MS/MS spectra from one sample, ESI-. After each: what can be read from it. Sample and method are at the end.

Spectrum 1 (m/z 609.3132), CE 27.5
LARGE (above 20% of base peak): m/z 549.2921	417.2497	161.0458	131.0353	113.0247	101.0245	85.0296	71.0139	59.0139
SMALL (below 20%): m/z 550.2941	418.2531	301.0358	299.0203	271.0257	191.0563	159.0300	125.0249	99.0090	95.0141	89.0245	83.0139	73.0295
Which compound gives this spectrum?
Ion formula C28H49O14-; adduct and structure open.
Peak formulas, by exact mass: 549.2921 C26H45O12- (loss of C2H4O2); 417.2497 C21H37O8- (loss of C7H12O6); 301.0358 C15H9O7-; 161.0458 C6H9O5-; 159.0300 C6H7O5-; 131.0353 C5H7O4-; 113.0247 C5H5O3-; 101.0245 C4H5O3-; 99.0090 C4H3O3-; 95.0141 C5H3O2-; 89.0245 C3H5O3-; 85.0296 C4H5O2-; 83.0139 C4H3O2-; 73.0295 C3H5O2-; 71.0139 C3H3O2-; 59.0139 C2H3O2-

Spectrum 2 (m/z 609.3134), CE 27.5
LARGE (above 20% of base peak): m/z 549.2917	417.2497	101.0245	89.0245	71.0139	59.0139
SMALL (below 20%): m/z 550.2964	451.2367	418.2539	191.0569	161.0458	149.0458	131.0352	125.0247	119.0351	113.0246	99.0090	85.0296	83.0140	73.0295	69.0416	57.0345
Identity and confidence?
Ion formula C28H49O14-; adduct and structure open.
Peak formulas, by exact mass: 549.2917 C26H45O12- (loss of C2H4O2); 417.2497 C21H37O8- (loss of C7H12O6); 191.0569 C7H11O6-; 161.0458 C6H9O5-; 149.0458 C5H9O5-; 131.0352 C5H7O4-; 119.0351 C4H7O4-; 113.0246 C5H5O3-; 101.0245 C4H5O3-; 99.0090 C4H3O3-; 89.0245 C3H5O3-; 85.0296 C4H5O2-; 73.0295 C3H5O2-; 71.0139 C3H3O2-; 59.0139 C2H3O2-

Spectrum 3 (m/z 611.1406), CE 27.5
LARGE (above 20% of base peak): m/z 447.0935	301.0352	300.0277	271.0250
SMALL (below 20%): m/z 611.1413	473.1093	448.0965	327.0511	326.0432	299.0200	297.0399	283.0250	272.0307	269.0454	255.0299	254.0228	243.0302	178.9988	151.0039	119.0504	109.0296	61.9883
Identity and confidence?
Ion C30H27O14-, likely [M-H]- of C30H28O14; structure open. Class: Flavonoids.
Peak formulas, by exact mass: 611.1413 C30H27O14- (precursor); 473.1093 C23H21O11- (loss of C7H6O3); 447.0935 C21H19O11- (loss of C9H8O3); 327.0511 C17H11O7-; 301.0352 C15H9O7-; 300.0277 C15H8O7-•; 269.0454 C15H9O5-; 243.0302 C13H7O5-; 119.0504 C8H7O-

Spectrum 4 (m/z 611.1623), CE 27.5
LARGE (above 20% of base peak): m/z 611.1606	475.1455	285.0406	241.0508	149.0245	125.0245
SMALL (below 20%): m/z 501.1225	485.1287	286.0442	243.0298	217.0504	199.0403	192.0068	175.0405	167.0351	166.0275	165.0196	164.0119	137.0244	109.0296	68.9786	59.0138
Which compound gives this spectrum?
Ion C27H31O16-, likely [M-H]- of C27H32O16; structure open.
Peak formulas, by exact mass: 611.1606 C27H31O16- (precursor); 475.1455 C20H27O13- (loss of C7H4O3); 285.0406 C15H9O6-; 243.0298 C13H7O5-; 241.0508 C14H9O4-; 217.0504 C12H9O4-; 199.0403 C12H7O3-; 175.0405 C10H7O3-; 167.0351 C8H7O4-; 166.0275 C8H6O4-•; 165.0196 C8H5O4-; 149.0245 C8H5O3-; 137.0244 C7H5O3-; 125.0245 C6H5O3-; 109.0296 C6H5O2-; 59.0138 C2H3O2-

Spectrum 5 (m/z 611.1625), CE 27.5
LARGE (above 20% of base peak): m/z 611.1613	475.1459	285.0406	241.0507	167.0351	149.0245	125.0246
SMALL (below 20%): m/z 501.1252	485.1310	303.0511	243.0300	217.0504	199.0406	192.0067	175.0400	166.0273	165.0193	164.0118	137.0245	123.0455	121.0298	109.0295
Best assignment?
Ion C27H31O16-, likely [M-H]- of C27H32O16; structure open.
Peak formulas, by exact mass: 611.1613 C27H31O16- (precursor); 501.1252 C21H25O14- (loss of C6H6O2); 485.1310 C21H25O13- (loss of C6H6O3); 475.1459 C20H27O13- (loss of C7H4O3); 303.0511 C15H11O7-; 285.0406 C15H9O6-; 243.0300 C13H7O5-; 241.0507 C14H9O4-; 217.0504 C12H9O4-; 199.0406 C12H7O3-; 175.0400 C10H7O3-; 167.0351 C8H7O4-; 166.0273 C8H6O4-•; 165.0193 C8H5O4-; 149.0245 C8H5O3-; 137.0245 C7H5O3-; 125.0246 C6H5O3-; 123.0455 C7H7O2-; 121.0298 C7H5O2-; 109.0295 C6H5O2-

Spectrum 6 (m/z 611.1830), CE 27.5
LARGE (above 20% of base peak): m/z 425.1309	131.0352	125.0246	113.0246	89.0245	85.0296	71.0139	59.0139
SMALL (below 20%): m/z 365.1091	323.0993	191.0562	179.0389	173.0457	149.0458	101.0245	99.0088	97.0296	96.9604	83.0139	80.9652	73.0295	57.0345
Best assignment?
Ion C24H35O18-, likely [M+CH3COO]- of C22H32O16; structure open.
Ranked candidates for C22H32O16 [M+CH3COO]-: Cc1occc(=O)c1OC1OC(COC2OCC(O)(COC3OCC(O)C(O)C3O)C2O)C(O)C(O)C1O (in silico): 13%; not listed: 87%
Peak formulas, by exact mass: 425.1309 C16H25O13- (loss of C8H10O5); 365.1091 C14H21O11-; 323.0993 C12H19O10-; 191.0562 C7H11O6-; 173.0457 C7H9O5-; 149.0458 C5H9O5-; 131.0352 C5H7O4-; 125.0246 C6H5O3-; 113.0246 C5H5O3-; 101.0245 C4H5O3-; 99.0088 C4H3O3-; 97.0296 C5H5O2-; 89.0245 C3H5O3-; 85.0296 C4H5O2-; 83.0139 C4H3O2-; 73.0295 C3H5O2-; 71.0139 C3H3O2-; 59.0139 C2H3O2-; 57.0345 C3H5O-

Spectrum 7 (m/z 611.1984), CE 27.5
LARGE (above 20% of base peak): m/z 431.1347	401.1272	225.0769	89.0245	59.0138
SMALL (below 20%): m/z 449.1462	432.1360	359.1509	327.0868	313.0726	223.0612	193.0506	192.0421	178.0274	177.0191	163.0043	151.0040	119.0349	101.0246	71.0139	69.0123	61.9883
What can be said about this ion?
Ion formula C28H35O15-; adduct and structure open.
Peak formulas, by exact mass: 449.1462 C22H25O10- (loss of C6H10O5); 431.1347 C22H23O9- (loss of C6H12O6); 359.1509 C20H23O6-; 313.0726 C17H13O6-; 225.0769 C11H13O5-; 223.0612 C11H11O5-; 193.0506 C10H9O4-; 178.0274 C9H6O4-•; 177.0191 C9H5O4-; 119.0349 C4H7O4-; 101.0246 C4H5O3-; 89.0245 C3H5O3-; 71.0139 C3H3O2-; 59.0138 C2H3O2-

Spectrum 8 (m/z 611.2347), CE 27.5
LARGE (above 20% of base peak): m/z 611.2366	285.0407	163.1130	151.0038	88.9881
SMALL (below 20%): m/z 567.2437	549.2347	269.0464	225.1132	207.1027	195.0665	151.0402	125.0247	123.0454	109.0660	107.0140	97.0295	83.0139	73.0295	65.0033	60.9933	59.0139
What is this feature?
Ion C29H39O14-; neutral C29H40O14, RDBE 10; structure open.
Peak formulas, by exact mass: 611.2366 C29H39O14- (precursor); 549.2347 C28H37O11- (loss of CH2O3); 285.0407 C15H9O6-; 269.0464 C15H9O5-; 225.1132 C12H17O4-; 207.1027 C12H15O3-; 195.0665 C10H11O4-; 163.1130 C11H15O-; 151.0402 C8H7O3-; 125.0247 C6H5O3-; 123.0454 C7H7O2-; 109.0660 C7H9O-; 97.0295 C5H5O2-; 88.9881 C2HO4-; 83.0139 C4H3O2-; 73.0295 C3H5O2-; 65.0033 C4HO-; 60.9933 CHO3-; 59.0139 C2H3O2-

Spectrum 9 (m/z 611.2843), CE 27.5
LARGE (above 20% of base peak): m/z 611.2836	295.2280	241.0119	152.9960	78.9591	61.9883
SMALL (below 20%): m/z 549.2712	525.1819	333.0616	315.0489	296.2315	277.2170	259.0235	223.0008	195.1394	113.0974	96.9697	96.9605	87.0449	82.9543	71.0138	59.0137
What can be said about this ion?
Ion formula C27H48O13P-; adduct and structure open. Class: Glycerophospholipids.
Peak formulas, by exact mass: 611.2836 C27H48O13P- (precursor); 315.0489 C9H16O10P-; 295.2280 C18H31O3-; 277.2170 C18H29O2-; 241.0119 C6H10O8P-; 223.0008 C6H8O7P-; 195.1394 C12H19O2-; 152.9960 C3H6O5P-; 96.9697 H2O4P-; 78.9591 O3P-; 59.0137 C2H3O2-

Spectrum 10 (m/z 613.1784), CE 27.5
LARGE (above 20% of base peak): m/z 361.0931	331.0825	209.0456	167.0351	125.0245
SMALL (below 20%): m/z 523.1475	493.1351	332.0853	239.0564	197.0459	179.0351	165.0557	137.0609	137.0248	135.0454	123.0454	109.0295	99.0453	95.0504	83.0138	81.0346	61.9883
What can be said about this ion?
Ion C27H33O16-, likely [M-H]- of C27H34O16; structure open.
Peak formulas, by exact mass: 493.1351 C23H25O12- (loss of C4H8O4); 361.0931 C18H17O8-; 331.0825 C17H15O7-; 239.0564 C11H11O6-; 209.0456 C10H9O5-; 197.0459 C9H9O5-; 179.0351 C9H7O4-; 167.0351 C8H7O4-; 137.0609 C8H9O2-; 137.0248 C7H5O3-; 135.0454 C8H7O2-; 125.0245 C6H5O3-; 123.0454 C7H7O2-; 109.0295 C6H5O2-; 99.0453 C5H7O2-; 95.0504 C6H7O-; 81.0346 C5H5O-

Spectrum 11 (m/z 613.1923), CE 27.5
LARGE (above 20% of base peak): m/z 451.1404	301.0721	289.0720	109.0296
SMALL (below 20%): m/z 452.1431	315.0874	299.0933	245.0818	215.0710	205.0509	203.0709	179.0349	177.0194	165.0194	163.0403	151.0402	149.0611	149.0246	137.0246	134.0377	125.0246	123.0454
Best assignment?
Ion C31H33O13-, likely [M-H]- of C31H34O13; structure open.
Peak formulas, by exact mass: 451.1404 C25H23O8- (loss of C6H10O5); 315.0874 C17H15O6-; 301.0721 C16H13O6-; 299.0933 C17H15O5-; 289.0720 C15H13O6-; 245.0818 C14H13O4-; 215.0710 C13H11O3-; 205.0509 C11H9O4-; 203.0709 C12H11O3-; 179.0349 C9H7O4-; 177.0194 C9H5O4-; 165.0194 C8H5O4-; 163.0403 C9H7O3-; 151.0402 C8H7O3-; 149.0611 C9H9O2-; 149.0246 C8H5O3-; 137.0246 C7H5O3-; 134.0377 C8H6O2-•; 125.0246 C6H5O3-; 123.0454 C7H7O2-; 109.0296 C6H5O2-

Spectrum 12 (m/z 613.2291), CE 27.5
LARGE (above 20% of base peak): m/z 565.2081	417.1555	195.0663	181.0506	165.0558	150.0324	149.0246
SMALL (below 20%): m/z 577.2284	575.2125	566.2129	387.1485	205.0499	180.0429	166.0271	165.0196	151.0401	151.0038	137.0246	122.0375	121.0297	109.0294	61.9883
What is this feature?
Ion formula C32H37O12-; adduct and structure open. Class: Furanoid lignans.
Peak formulas, by exact mass: 565.2081 C31H33O10- (loss of CH4O2); 417.1555 C22H25O8- (loss of C10H12O4); 195.0663 C10H11O4-; 181.0506 C9H9O4-; 180.0429 C9H8O4-•; 166.0271 C8H6O4-•; 165.0558 C9H9O3-; 165.0196 C8H5O4-; 151.0401 C8H7O3-; 150.0324 C8H6O3-•; 149.0246 C8H5O3-; 137.0246 C7H5O3-; 122.0375 C7H6O2-•; 121.0297 C7H5O2-; 109.0294 C6H5O2-

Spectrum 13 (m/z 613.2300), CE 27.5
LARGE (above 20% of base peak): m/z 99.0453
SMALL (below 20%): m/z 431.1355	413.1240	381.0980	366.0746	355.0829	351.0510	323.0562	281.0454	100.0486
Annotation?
Ion formula C32H37O12-; adduct and structure open. Class: Tannins.
Peak formulas, by exact mass: 381.0980 C21H17O7-; 99.0453 C5H7O2-

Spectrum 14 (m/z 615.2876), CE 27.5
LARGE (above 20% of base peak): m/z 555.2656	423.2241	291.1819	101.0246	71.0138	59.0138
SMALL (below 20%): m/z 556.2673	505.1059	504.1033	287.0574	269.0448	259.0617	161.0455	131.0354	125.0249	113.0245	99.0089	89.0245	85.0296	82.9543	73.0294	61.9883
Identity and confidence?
Ion C26H47O16-, likely [M+CH3COO]- of C24H44O14; structure open.
Peak formulas, by exact mass: 555.2656 C24H43O14- (loss of C2H4O2); 423.2241 C19H35O10- (loss of C7H12O6); 291.1819 C14H27O6-; 287.0574 C15H11O6-; 259.0617 C14H11O5-; 161.0455 C6H9O5-; 131.0354 C5H7O4-; 125.0249 C6H5O3-; 113.0245 C5H5O3-; 101.0246 C4H5O3-; 99.0089 C4H3O3-; 89.0245 C3H5O3-; 85.0296 C4H5O2-; 73.0294 C3H5O2-; 71.0138 C3H3O2-; 59.0138 C2H3O2-

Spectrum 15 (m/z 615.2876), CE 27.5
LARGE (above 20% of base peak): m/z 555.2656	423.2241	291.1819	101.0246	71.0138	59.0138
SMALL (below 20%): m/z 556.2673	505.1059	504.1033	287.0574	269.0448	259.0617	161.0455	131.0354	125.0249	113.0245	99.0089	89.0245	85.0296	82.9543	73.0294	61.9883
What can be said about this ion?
Ion C26H47O16-, likely [M+CH3COO]- of C24H44O14; structure open.
Peak formulas, by exact mass: 555.2656 C24H43O14- (loss of C2H4O2); 423.2241 C19H35O10- (loss of C7H12O6); 291.1819 C14H27O6-; 287.0574 C15H11O6-; 259.0617 C14H11O5-; 161.0455 C6H9O5-; 131.0354 C5H7O4-; 125.0249 C6H5O3-; 113.0245 C5H5O3-; 101.0246 C4H5O3-; 99.0089 C4H3O3-; 89.0245 C3H5O3-; 85.0296 C4H5O2-; 73.0294 C3H5O2-; 71.0138 C3H3O2-; 59.0138 C2H3O2-

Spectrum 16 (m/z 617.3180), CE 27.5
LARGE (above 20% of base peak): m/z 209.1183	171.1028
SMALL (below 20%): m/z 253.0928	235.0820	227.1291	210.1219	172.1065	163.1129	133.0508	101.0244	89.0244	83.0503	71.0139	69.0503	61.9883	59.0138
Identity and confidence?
Ion C30H49O13-, likely [M-H]- of C30H50O13; structure open. Class: Fatty Acyls.
Peak formulas, by exact mass: 253.0928 C9H17O8-; 227.1291 C12H19O4-; 209.1183 C12H17O3-; 171.1028 C9H15O3-; 133.0508 C5H9O4-; 83.0503 C5H7O-; 59.0138 C2H3O2-

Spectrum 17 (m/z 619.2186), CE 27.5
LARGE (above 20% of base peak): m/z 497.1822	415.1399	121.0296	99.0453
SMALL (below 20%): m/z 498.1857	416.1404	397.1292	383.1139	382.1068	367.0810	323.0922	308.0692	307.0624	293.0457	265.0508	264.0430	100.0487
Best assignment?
Ion formula C34H35O11-; adduct and structure open. Class: Tannins.
Peak formulas, by exact mass: 497.1822 C27H29O9- (loss of C7H6O2); 415.1399 C22H23O8-; 397.1292 C22H21O7-; 383.1139 C21H19O7-; 323.0922 C19H15O5-; 293.0457 C17H9O5-; 121.0296 C7H5O2-; 99.0453 C5H7O2-

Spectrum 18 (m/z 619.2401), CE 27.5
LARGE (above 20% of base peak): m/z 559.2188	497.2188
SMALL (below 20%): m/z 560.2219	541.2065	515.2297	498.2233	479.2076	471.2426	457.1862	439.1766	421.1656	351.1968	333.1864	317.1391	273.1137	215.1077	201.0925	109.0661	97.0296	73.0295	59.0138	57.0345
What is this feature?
Ion formula C31H39O13-; adduct and structure open.
Peak formulas, by exact mass: 559.2188 C29H35O11- (loss of C2H4O2); 515.2297 C28H35O9- (loss of C3H4O4); 497.2188 C28H33O8- (loss of C3H6O5); 479.2076 C28H31O7- (loss of C3H8O6); 457.1862 C25H29O8- (loss of C6H10O5); 439.1766 C25H27O7- (loss of C6H12O6); 421.1656 C25H25O6- (loss of C6H14O7); 351.1968 C23H27O3-; 333.1864 C23H25O2-; 317.1391 C18H21O5-; 273.1137 C16H17O4-; 215.1077 C14H15O2-; 201.0925 C13H13O2-; 109.0661 C7H9O-; 97.0296 C5H5O2-; 73.0295 C3H5O2-; 59.0138 C2H3O2-; 57.0345 C3H5O-

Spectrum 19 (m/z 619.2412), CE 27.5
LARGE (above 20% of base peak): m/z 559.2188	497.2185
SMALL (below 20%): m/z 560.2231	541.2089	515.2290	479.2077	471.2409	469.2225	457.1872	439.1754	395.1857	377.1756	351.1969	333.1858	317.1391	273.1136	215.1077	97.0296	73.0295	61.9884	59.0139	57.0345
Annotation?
Ion formula C31H39O13-; adduct and structure open.
Peak formulas, by exact mass: 559.2188 C29H35O11- (loss of C2H4O2); 541.2089 C29H33O10- (loss of C2H6O3); 515.2290 C28H35O9- (loss of C3H4O4); 497.2185 C28H33O8- (loss of C3H6O5); 479.2077 C28H31O7- (loss of C3H8O6); 471.2409 C27H35O7- (loss of C4H4O6); 469.2225 C27H33O7- (loss of C4H6O6); 457.1872 C25H29O8- (loss of C6H10O5); 377.1756 C24H25O4-; 351.1969 C23H27O3-; 333.1858 C23H25O2-; 317.1391 C18H21O5-; 273.1136 C16H17O4-; 215.1077 C14H15O2-; 97.0296 C5H5O2-; 73.0295 C3H5O2-; 59.0139 C2H3O2-; 57.0345 C3H5O-

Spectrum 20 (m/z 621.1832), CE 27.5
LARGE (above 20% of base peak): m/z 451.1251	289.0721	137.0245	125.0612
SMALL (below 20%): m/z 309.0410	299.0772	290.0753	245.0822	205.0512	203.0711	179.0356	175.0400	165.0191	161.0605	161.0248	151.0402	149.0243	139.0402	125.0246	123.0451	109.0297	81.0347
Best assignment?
Tentative composition C29H33O15-.
Peak formulas, by exact mass: 451.1251 C21H23O11- (loss of C8H10O4); 309.0410 C17H9O6-; 299.0772 C13H15O8-; 289.0721 C15H13O6-; 245.0822 C14H13O4-; 205.0512 C11H9O4-; 203.0711 C12H11O3-; 179.0356 C9H7O4-; 175.0400 C10H7O3-; 165.0191 C8H5O4-; 161.0605 C10H9O2-; 161.0248 C9H5O3-; 151.0402 C8H7O3-; 149.0243 C8H5O3-; 139.0402 C7H7O3-; 137.0245 C7H5O3-; 125.0612 C7H9O2-; 125.0246 C6H5O3-; 123.0451 C7H7O2-; 109.0297 C6H5O2-; 81.0347 C5H5O-

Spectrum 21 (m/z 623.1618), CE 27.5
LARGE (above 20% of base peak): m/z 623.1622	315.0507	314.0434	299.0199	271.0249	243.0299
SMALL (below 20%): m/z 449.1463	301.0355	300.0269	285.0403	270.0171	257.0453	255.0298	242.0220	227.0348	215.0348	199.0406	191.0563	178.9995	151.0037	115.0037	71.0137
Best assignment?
isorhamnetin-3-O-rutinoside, C28H32O16, [M-H]-, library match (level 2). SMILES COc1cc(-c2oc3cc(O)cc(O)c3c(=O)c2OC2OC(COC3OC(C)C(O)C(O)C3O)C(O)C(O)C2O)ccc1O The isomer Isorhamnetin 3-O-neohesperidoside (COc1cc(-c2oc3cc(O)cc(O)c3c(=O)c2OC2OC(CO)C(O)C(O)C2OC2OC(C)C(O)C(O)C2O)ccc1O) fits about as well.
Peak formulas, by exact mass: 623.1622 C28H31O16- (precursor); 315.0507 C16H11O7-; 314.0434 C16H10O7-•; 285.0403 C15H9O6-; 257.0453 C14H9O5-; 243.0299 C13H7O5-; 227.0348 C13H7O4-; 215.0348 C12H7O4-; 199.0406 C12H7O3-

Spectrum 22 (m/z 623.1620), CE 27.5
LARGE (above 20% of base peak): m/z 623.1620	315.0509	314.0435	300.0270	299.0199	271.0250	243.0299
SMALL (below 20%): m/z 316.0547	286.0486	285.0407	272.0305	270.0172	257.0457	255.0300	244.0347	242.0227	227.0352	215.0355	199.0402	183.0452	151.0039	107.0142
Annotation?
[M-H]- of isorhamnetin-3-O-rutinoside (C28H32O16); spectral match. COc1cc(-c2oc3cc(O)cc(O)c3c(=O)c2OC2OC(COC3OC(C)C(O)C(O)C3O)C(O)C(O)C2O)ccc1O Could also be COc1cc(-c2oc3cc(O)cc(O)c3c(=O)c2OCC2OC(OC3OC(C)C(O)C(O)C3O)C(O)C(O)C2O)ccc1O.
Peak formulas, by exact mass: 623.1620 C28H31O16- (precursor); 315.0509 C16H11O7-; 314.0435 C16H10O7-•; 285.0407 C15H9O6-; 257.0457 C14H9O5-; 243.0299 C13H7O5-; 227.0352 C13H7O4-; 215.0355 C12H7O4-; 199.0402 C12H7O3-; 183.0452 C12H7O2-

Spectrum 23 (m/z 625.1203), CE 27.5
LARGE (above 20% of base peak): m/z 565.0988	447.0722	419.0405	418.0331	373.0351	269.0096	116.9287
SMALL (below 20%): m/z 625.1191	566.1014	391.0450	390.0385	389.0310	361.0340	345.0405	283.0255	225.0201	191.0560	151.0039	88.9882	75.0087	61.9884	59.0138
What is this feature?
Ion formula C30H25O15-; adduct and structure open.
Peak formulas, by exact mass: 625.1191 C30H25O15- (precursor); 565.0988 C28H21O13- (loss of C2H4O2); 447.0722 C24H15O9- (loss of C6H10O6); 191.0560 C7H11O6-; 88.9882 C2HO4-; 75.0087 C2H3O3-; 59.0138 C2H3O2-

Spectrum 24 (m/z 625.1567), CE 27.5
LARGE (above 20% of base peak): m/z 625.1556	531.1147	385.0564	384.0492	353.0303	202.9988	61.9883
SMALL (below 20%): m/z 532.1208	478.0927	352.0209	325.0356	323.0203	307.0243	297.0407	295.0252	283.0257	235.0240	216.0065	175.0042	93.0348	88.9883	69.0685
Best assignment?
Ion formula C31H29O14-; adduct and structure open.
Peak formulas, by exact mass: 625.1556 C31H29O14- (precursor); 531.1147 C25H23O13- (loss of C6H6O); 478.0927 C25H18O10-•; 385.0564 C19H13O9-; 384.0492 C19H12O9-•; 325.0356 C17H9O7-; 297.0407 C16H9O6-; 93.0348 C6H5O-; 88.9883 C2HO4-

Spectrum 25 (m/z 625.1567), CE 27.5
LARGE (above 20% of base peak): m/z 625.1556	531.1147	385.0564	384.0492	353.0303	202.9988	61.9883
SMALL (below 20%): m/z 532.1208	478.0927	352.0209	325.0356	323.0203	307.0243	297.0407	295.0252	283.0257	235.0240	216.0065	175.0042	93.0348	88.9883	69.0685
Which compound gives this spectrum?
Ion formula C31H29O14-; adduct and structure open.
Peak formulas, by exact mass: 625.1556 C31H29O14- (precursor); 531.1147 C25H23O13- (loss of C6H6O); 478.0927 C25H18O10-•; 385.0564 C19H13O9-; 384.0492 C19H12O9-•; 325.0356 C17H9O7-; 297.0407 C16H9O6-; 93.0348 C6H5O-; 88.9883 C2HO4-

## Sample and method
Study organism: Schisandra chinensis
MS platform: Q Exactive
Title: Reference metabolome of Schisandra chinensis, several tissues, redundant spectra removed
